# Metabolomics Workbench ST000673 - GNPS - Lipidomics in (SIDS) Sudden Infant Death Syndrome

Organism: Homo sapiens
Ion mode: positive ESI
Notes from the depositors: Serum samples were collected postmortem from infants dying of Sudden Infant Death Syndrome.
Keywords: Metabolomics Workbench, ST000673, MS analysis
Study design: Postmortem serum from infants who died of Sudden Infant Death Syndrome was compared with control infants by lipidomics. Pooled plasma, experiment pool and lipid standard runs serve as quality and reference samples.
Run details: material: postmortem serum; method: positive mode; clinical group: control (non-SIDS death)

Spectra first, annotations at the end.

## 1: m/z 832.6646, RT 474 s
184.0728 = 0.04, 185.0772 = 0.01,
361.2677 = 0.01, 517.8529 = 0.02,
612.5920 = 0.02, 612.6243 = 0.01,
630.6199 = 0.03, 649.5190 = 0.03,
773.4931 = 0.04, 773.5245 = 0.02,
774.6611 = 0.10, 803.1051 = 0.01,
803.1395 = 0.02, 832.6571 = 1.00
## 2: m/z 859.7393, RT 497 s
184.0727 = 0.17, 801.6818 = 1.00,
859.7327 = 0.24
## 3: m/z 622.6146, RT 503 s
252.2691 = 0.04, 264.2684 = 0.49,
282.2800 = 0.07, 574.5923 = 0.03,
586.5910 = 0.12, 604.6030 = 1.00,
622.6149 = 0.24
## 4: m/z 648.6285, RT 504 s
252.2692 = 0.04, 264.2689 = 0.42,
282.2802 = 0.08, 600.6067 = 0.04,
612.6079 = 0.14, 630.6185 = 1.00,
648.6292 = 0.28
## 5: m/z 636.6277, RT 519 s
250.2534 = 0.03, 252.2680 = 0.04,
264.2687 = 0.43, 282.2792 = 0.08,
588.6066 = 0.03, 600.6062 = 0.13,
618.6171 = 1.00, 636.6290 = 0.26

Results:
1 (832.6646): No confident match or formula.
2 (859.7393): No confident match or formula.
3 (622.6146): Level 3: Cer 18:1;O2/22:0 | C40H79NO3 | [M+H]+. Double-bond positions are not determined.
Peak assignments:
  m/z 252.2691 C17H34N+
  m/z 264.2684 C18H34N+
  m/z 282.2800 C18H36NO+
  m/z 586.5910 C40H76NO+ (loss of 2 H2O)
  m/z 604.6030 C40H78NO2+ (loss of H2O)
  m/z 622.6149 precursor
4 (648.6285): Level 3: Cer 18:1;O2/24:1 | C42H81NO3 | [M+H]+. Double-bond positions are not determined.
Peak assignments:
  m/z 252.2692 C17H34N+
  m/z 264.2689 C18H34N+
  m/z 282.2802 C18H36NO+
  m/z 612.6079 C42H78NO+ (loss of 2 H2O)
  m/z 630.6185 C42H80NO2+ (loss of H2O)
  m/z 648.6292 precursor
5 (636.6277): Head-group and chain ions give ceramide: Cer 18:1;O2/23:0, C41H81NO3, [M+H]+.
Peak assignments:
  m/z 252.2680 C17H34N+
  m/z 264.2687 C18H34N+
  m/z 282.2792 C18H36NO+
  m/z 600.6062 C41H78NO+ (loss of 2 H2O)
  m/z 618.6171 C41H80NO2+ (loss of H2O)
  m/z 636.6290 precursor
